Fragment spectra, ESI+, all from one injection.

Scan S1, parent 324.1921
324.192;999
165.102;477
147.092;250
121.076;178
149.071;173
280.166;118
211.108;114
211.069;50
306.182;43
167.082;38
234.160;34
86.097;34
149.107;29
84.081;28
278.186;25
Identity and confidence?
Likely formula C16H25N3O4 ([M+H]+, ion C16H26N3O4+). Class: Carboxylic acids and derivatives. Confidence 0.80. Retention time: 3.1 min.
Peak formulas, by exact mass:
  324.192 precursor
  306.182 C16H24N3O3+
  280.166 C14H22N3O3+
  278.186 C15H24N3O2+
  234.160 C13H20N3O+
  211.108 C10H15N2O3+
  167.082 C8H11N2O2+
  165.102 C9H13N2O+
  149.107 C9H13N2+
  149.071 C8H9N2O+
  147.092 C9H11N2+
  121.076 C7H9N2+
  86.097 C5H12N+
  84.081 C5H10N+

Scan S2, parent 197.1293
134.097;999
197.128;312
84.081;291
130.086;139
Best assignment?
Ion formula C10H17N2O2+; adduct and structure open. Class: Carboxylic acids and derivatives. May be an in-source fragment. Confidence 0.97. Retention time: 2.7 min.
Peak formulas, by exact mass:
  197.128 precursor
  134.097 C9H12N+
  130.086 C6H12NO2+
  84.081 C5H10N+

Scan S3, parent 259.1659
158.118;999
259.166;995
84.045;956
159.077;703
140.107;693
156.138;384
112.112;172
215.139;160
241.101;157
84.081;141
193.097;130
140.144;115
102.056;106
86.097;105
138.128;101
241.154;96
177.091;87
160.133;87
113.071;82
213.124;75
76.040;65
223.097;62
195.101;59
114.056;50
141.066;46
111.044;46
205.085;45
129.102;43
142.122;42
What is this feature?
Likely formula C12H22N2O4 ([M+H]+, ion C12H23N2O4+). Class: Carboxylic acids and derivatives. Confidence 0.92. Retention time: 2.6 min.
Peak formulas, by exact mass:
  259.166 precursor
  241.154 C12H21N2O3+
  215.139 C10H19N2O3+
  213.124 C10H17N2O3+
  195.101 C11H15O3+
  193.097 C10H13N2O2+
  177.091 C11H13O2+
  160.133 C8H18NO2+
  159.077 C6H11N2O3+
  158.118 C8H16NO2+
  156.138 C9H18NO+
  142.122 C8H16NO+
  141.066 C6H9N2O2+
  140.144 C9H18N+
  140.107 C8H14NO+
  138.128 C9H16N+
  129.102 C6H13N2O+
  114.056 C5H8NO2+
  113.071 C5H9N2O+
  112.112 C7H14N+
  111.044 C6H7O2+
  102.056 C4H8NO2+
  86.097 C5H12N+
  84.081 C5H10N+
  84.045 C4H6NO+
  76.040 C2H6NO2+

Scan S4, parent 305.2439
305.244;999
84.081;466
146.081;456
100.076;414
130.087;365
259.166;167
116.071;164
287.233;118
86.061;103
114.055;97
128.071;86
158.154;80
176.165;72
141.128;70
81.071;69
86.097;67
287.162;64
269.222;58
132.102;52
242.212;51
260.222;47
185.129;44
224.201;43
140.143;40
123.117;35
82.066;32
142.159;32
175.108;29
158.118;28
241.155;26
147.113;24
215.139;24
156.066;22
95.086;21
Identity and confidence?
Ion formula C15H33N2O4+; adduct and structure open. Class: Carboxylic acids and derivatives. Confidence 0.92. Retention time: 2.4 min.
Structure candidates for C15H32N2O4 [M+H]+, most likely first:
  2-amino-6-(1,4-dihydroxynonan-3-ylamino)hexanoic acid, CCCCCC(O)C(CCO)NCCCCC(N)C(=O)O: 0.22
  not listed: 0.78
Peak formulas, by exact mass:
  305.244 precursor
  287.233 C15H31N2O3+
  269.222 C15H29N2O2+
  260.222 C14H30NO3+
  242.212 C14H28NO2+
  224.201 C14H26NO+
  176.165 C9H22NO2+
  175.108 C7H15N2O3+
  158.154 C9H20NO+
  158.118 C8H16NO2+
  156.066 C7H10NO3+
  147.113 C6H15N2O2+
  146.081 C6H12NO3+
  142.159 C9H20N+
  141.128 C9H17O+
  140.143 C9H18N+
  132.102 C6H14NO2+
  130.087 C6H12NO2+
  128.071 C6H10NO2+
  123.117 C9H15+
  116.071 C5H10NO2+
  114.055 C5H8NO2+
  100.076 C5H10NO+
  95.086 C7H11+
  86.097 C5H12N+
  86.061 C4H8NO+
  84.081 C5H10N+
  82.066 C5H8N+
  81.071 C6H9+

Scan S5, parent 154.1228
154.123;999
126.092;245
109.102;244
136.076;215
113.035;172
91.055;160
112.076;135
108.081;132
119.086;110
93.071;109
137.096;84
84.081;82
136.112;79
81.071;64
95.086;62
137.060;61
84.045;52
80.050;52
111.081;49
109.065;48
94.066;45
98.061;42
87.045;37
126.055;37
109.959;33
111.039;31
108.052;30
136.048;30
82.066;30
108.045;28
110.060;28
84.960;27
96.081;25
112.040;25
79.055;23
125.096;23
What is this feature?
Ion formula C9H16NO+; adduct and structure open. Confidence 1.00. Retention time: 2.5 min.
Structure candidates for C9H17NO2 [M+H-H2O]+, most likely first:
  gabapentin, NCC1(CC(=O)O)CCCCC1: 0.18
  2-aminonon-5-enoic acid, CCCC=CCCC(N)C(=O)O: 0.03
  not listed: 0.79
Peak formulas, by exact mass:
  154.123 precursor
  137.096 C9H13O+
  136.112 C9H14N+
  126.092 C7H12NO+
  125.096 C8H13O+
  119.086 C9H11+
  112.076 C6H10NO+
  111.081 C7H11O+
  110.060 C6H8NO+
  109.102 C8H13+
  109.065 C7H9O+
  108.081 C7H10N+
  98.061 C5H8NO+
  96.081 C6H10N+
  95.086 C7H11+
  94.066 C6H8N+
  93.071 C7H9+
  91.055 C7H7+
  84.081 C5H10N+
  84.045 C4H6NO+
  82.066 C5H8N+
  81.071 C6H9+
  80.050 C5H6N+
  79.055 C6H7+

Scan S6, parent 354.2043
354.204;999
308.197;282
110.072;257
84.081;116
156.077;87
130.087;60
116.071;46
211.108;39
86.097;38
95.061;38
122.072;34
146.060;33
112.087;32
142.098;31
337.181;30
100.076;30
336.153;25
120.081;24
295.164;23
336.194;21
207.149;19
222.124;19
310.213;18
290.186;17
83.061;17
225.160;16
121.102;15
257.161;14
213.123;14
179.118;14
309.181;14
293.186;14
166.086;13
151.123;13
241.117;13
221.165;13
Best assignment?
Likely formula C17H27N3O5 ([M+H]+, ion C17H28N3O5+). Confidence 0.78. Retention time: 2.6 min.
Peak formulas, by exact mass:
  354.204 precursor
  336.194 C17H26N3O4+
  310.213 C16H28N3O3+
  309.181 C16H25N2O4+
  308.197 C16H26N3O3+
  293.186 C16H25N2O3+
  290.186 C16H24N3O2+
  225.160 C12H21N2O2+
  222.124 C11H16N3O2+
  221.165 C13H21N2O+
  213.123 C10H17N2O3+
  211.108 C10H15N2O3+
  207.149 C12H19N2O+
  179.118 C10H15N2O+
  166.086 C9H12NO2+
  156.077 C6H10N3O2+
  151.123 C9H15N2+
  146.060 C9H8NO+
  142.098 C6H12N3O+
  130.087 C6H12NO2+
  122.072 C6H8N3+
  121.102 C9H13+
  120.081 C8H10N+
  116.071 C5H10NO2+
  112.087 C5H10N3+
  110.072 C5H8N3+
  100.076 C5H10NO+
  95.061 C5H7N2+
  86.097 C5H12N+
  84.081 C5H10N+
  83.061 C4H7N2+

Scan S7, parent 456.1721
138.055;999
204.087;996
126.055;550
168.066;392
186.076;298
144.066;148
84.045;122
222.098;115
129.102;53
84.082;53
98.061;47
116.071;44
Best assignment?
Likely formula C17H29NO13 ([M+H]+, ion C17H30NO13+). Class: Organooxygen compounds. Confidence 0.98. Retention time: 2.4 min.
Peak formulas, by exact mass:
  222.098 C8H16NO6+
  204.087 C8H14NO5+
  186.076 C8H12NO4+
  168.066 C8H10NO3+
  144.066 C6H10NO3+
  138.055 C7H8NO2+
  126.055 C6H8NO2+
  116.071 C5H10NO2+
  98.061 C5H8NO+
  84.082 C5H10N+
  84.045 C4H6NO+

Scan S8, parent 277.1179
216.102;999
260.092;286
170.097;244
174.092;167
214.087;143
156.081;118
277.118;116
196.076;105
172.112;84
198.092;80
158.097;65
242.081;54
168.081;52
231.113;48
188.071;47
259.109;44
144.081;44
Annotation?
Ion formula C14H17N2O4+; adduct and structure open. Confidence 1.00. Retention time: 3.2 min.
Structure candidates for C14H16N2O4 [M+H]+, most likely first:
  O=C(O)CC(NCCc1c[nH]c2ccccc12)C(=O)O: 0.10
  not listed: 0.90
Peak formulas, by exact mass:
  277.118 precursor
  260.092 C14H14NO4+
  259.109 C14H15N2O3+
  242.081 C14H12NO3+
  231.113 C13H15N2O2+
  216.102 C13H14NO2+
  214.087 C13H12NO2+
  198.092 C13H12NO+
  196.076 C13H10NO+
  188.071 C11H10NO2+
  174.092 C11H12NO+
  172.112 C12H14N+
  170.097 C12H12N+
  168.081 C12H10N+
  158.097 C11H12N+
  156.081 C11H10N+
  144.081 C10H10N+

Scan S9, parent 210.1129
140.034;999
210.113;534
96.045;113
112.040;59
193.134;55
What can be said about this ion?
Likely formula C11H15NO3 ([M+H]+, ion C11H16NO3+). Class: Pyridines and derivatives. Confidence 0.99. Retention time: 2.4 min.
Structure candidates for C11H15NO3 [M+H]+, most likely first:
  CC(C)CCOC(=O)c1cccnc1O (in silico): 0.14
  CCC(C)COC(=O)c1cccnc1O (in silico): 0.04
  CC(C)C(C)OC(=O)c1cccnc1O (in silico): 0.03
  not listed: 0.79
Peak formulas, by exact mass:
  210.113 precursor
  140.034 C6H6NO3+
  112.040 C5H6NO2+
  96.045 C5H6NO+

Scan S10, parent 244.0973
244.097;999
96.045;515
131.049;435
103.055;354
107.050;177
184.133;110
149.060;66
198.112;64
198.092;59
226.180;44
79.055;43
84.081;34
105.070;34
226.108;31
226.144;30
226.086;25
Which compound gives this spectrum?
Ion formula C14H14NO3+; adduct and structure open. Confidence 0.94. Retention time: 3.2 min.
Structure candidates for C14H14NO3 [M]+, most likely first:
  2-(3-hydroxypyridin-1-ium-1-yl)-3-phenylpropanoate, O=C(O)C(Cc1ccccc1)[n+]1cccc(O)c1: 0.30
  not listed: 0.70
Peak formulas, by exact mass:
  244.097 precursor
  226.086 C14H12NO2+
  198.092 C13H12NO+
  149.060 C9H9O2+
  131.049 C9H7O+
  107.050 C7H7O+
  105.070 C8H9+
  103.055 C8H7+
  96.045 C5H6NO+
  79.055 C6H7+

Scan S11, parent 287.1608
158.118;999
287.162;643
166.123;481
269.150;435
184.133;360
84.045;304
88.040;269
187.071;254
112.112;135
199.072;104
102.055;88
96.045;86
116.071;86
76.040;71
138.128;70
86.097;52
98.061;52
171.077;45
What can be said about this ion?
Ion formula C13H23N2O5+; adduct and structure open. Class: Carboxylic acids and derivatives. Confidence 0.96. Retention time: 3.0 min.
Peak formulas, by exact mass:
  287.162 precursor
  269.150 C13H21N2O4+
  199.072 C8H11N2O4+
  187.071 C7H11N2O4+
  184.133 C10H18NO2+
  171.077 C7H11N2O3+
  166.123 C10H16NO+
  158.118 C8H16NO2+
  138.128 C9H16N+
  116.071 C5H10NO2+
  112.112 C7H14N+
  102.055 C4H8NO2+
  98.061 C5H8NO+
  96.045 C5H6NO+
  88.040 C3H6NO2+
  86.097 C5H12N+
  84.045 C4H6NO+
  76.040 C2H6NO2+

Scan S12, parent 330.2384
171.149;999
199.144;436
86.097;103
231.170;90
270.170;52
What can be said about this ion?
Likely formula C16H31N3O4 ([M+H]+, ion C16H32N3O4+). Confidence 0.99. Retention time: 3.5 min.
Structure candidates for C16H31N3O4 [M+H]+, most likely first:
  Val-Val-Ile, CCC(C)C(NC(=O)C(NC(=O)C(N)C(C)C)C(C)C)C(=O)O: 0.25
  Val-Val-Leu, CC(C)CC(NC(=O)C(NC(=O)C(N)C(C)C)C(C)C)C(=O)O: 0.16
  not listed: 0.59
Peak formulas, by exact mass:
  270.170 C14H24NO4+
  231.170 C11H23N2O3+
  199.144 C10H19N2O2+
  171.149 C9H19N2O+
  86.097 C5H12N+

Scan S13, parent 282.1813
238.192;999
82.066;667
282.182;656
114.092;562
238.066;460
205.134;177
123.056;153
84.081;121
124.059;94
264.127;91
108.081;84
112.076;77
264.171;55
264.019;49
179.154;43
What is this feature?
Precursor ion composition C14H24N3O3+; no structure assigned. Retention time: 2.8 min.
Peak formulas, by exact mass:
  282.182 precursor
  264.171 C14H22N3O2+
  238.192 C13H24N3O+
  205.134 C12H17N2O+
  179.154 C11H19N2+
  123.056 C6H7N2O+
  114.092 C6H12NO+
  112.076 C6H10NO+
  108.081 C7H10N+
  84.081 C5H10N+
  82.066 C5H8N+

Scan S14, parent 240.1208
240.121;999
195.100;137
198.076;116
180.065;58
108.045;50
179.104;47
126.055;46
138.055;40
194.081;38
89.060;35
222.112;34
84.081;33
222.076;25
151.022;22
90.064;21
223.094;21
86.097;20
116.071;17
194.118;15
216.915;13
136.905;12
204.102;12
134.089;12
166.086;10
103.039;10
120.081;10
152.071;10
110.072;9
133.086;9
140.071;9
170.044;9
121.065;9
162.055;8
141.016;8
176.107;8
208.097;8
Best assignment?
Ion formula C10H19NNaO4+; adduct and structure open. This ion alone may not settle the call. Confidence 0.98. Retention time: 2.4 min.
Peak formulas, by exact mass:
  240.121 precursor
  223.094 C10H16NaO4+
  195.100 C9H16NaO3+
  179.104 C9H16NaO2+
  166.086 C9H12NO2+
  152.071 C8H10NO2+
  141.016 C4H6NaO4+
  140.071 C7H10NO2+
  138.055 C7H8NO2+
  133.086 C6H13O3+
  126.055 C6H8NO2+
  121.065 C8H9O+
  120.081 C8H10N+
  116.071 C5H10NO2+
  108.045 C6H6NO+
  103.039 C4H7O3+
  89.060 C4H9O2+
  86.097 C5H12N+
  84.081 C5H10N+

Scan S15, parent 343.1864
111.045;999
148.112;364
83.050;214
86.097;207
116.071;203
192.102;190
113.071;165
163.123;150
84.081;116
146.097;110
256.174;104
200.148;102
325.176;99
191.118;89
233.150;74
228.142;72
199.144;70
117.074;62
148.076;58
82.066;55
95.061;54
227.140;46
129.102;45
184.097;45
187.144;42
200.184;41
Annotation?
Likely formula C16H26N2O6 ([M+H]+, ion C16H27N2O6+). Class: Carboxylic acids and derivatives. Confidence 0.89. Retention time: 3.4 min.
Peak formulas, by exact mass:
  325.176 C16H25N2O5+
  233.150 C10H21N2O4+
  227.140 C11H19N2O3+
  199.144 C10H19N2O2+
  192.102 C11H14NO2+
  191.118 C11H15N2O+
  187.144 C9H19N2O2+
  184.097 C9H14NO3+
  163.123 C10H15N2+
  148.112 C10H14N+
  148.076 C9H10NO+
  146.097 C10H12N+
  129.102 C6H13N2O+
  116.071 C5H10NO2+
  113.071 C5H9N2O+
  111.045 C6H7O2+
  95.061 C5H7N2+
  86.097 C5H12N+
  84.081 C5H10N+
  83.050 C5H7O+
  82.066 C5H8N+

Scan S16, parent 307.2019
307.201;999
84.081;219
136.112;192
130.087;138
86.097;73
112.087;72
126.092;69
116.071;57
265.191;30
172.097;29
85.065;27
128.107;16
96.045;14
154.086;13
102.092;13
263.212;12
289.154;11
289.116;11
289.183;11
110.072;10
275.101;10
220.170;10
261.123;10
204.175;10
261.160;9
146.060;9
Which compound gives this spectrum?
Likely formula C17H26N2O3 ([M+H]+, ion C17H27N2O3+). Confidence 0.98. Retention time: 3.0 min.
Structure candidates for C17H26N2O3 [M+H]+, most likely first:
  CC(=O)NC(CCCCNCCCc1ccccc1)C(=O)O (in silico): 0.19
  not listed: 0.81
Peak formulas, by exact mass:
  307.201 precursor
  265.191 C15H25N2O2+
  263.212 C16H27N2O+
  261.160 C15H21N2O2+
  220.170 C14H22NO+
  204.175 C14H22N+
  172.097 C8H14NO3+
  154.086 C8H12NO2+
  146.060 C9H8NO+
  136.112 C9H14N+
  130.087 C6H12NO2+
  128.107 C7H14NO+
  126.092 C7H12NO+
  116.071 C5H10NO2+
  102.092 C5H12NO+
  96.045 C5H6NO+
  86.097 C5H12N+
  85.065 C5H9O+
  84.081 C5H10N+

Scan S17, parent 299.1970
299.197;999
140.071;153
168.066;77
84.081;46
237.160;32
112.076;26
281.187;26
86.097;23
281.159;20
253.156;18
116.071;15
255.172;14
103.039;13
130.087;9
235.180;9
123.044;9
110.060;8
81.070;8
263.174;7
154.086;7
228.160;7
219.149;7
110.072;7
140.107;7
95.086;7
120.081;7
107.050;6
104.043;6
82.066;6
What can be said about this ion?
Ion formula C15H27N2O4+; adduct and structure open. Confidence 0.94. Retention time: 3.4 min.
Peak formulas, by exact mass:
  299.197 precursor
  281.187 C15H25N2O3+
  255.172 C13H23N2O3+
  253.156 C13H21N2O3+
  237.160 C13H21N2O2+
  235.180 C14H23N2O+
  228.160 C12H22NO3+
  219.149 C13H19N2O+
  168.066 C8H10NO3+
  154.086 C8H12NO2+
  140.107 C8H14NO+
  140.071 C7H10NO2+
  130.087 C6H12NO2+
  123.044 C7H7O2+
  120.081 C8H10N+
  116.071 C5H10NO2+
  112.076 C6H10NO+
  110.060 C6H8NO+
  107.050 C7H7O+
  103.039 C4H7O3+
  95.086 C7H11+
  86.097 C5H12N+
  84.081 C5H10N+
  82.066 C5H8N+
  81.070 C6H9+

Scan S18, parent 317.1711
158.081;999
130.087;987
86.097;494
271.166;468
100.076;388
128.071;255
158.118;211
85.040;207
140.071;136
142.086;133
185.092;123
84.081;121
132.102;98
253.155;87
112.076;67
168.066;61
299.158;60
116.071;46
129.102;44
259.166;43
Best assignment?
Ion formula probably C14H25N2O6+. Class: Carboxylic acids and derivatives. Confidence 0.67. Retention time: 3.2 min.
Peak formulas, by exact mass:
  271.166 C13H23N2O4+
  259.166 C12H23N2O4+
  253.155 C13H21N2O3+
  185.092 C8H13N2O3+
  168.066 C8H10NO3+
  158.118 C8H16NO2+
  158.081 C7H12NO3+
  142.086 C7H12NO2+
  140.071 C7H10NO2+
  132.102 C6H14NO2+
  130.087 C6H12NO2+
  129.102 C6H13N2O+
  128.071 C6H10NO2+
  116.071 C5H10NO2+
  112.076 C6H10NO+
  100.076 C5H10NO+
  86.097 C5H12N+
  85.040 C3H5N2O+
  84.081 C5H10N+

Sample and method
Species: Mus musculus
Mass spectrometer: Q Exactive
Preparation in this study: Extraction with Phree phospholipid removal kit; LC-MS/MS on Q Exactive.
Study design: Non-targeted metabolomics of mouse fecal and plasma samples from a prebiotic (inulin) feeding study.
Treatment: inulin prebiotic
Material: feces
Extract: Phree phospholipid removal kit
Title: Plasma and Fecal Samples
